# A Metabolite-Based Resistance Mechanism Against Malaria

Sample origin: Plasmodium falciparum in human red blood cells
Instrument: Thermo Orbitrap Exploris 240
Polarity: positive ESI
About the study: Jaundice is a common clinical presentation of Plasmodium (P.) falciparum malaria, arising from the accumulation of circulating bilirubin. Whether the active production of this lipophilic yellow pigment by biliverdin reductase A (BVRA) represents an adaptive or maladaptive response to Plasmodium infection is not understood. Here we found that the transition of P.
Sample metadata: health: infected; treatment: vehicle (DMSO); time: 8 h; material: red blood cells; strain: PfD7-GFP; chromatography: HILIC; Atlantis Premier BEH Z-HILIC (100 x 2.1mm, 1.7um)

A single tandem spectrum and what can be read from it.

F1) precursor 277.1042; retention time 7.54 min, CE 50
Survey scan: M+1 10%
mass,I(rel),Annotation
69.011,69,C2H6K+
89.059,62,C4H9O2+
240.256,61,
277.105,100,C10H22KO6+ precursor

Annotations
F1 (277.1042): The ion is C10H22KO6+. This ion alone may not settle the call. (p = 0.94)
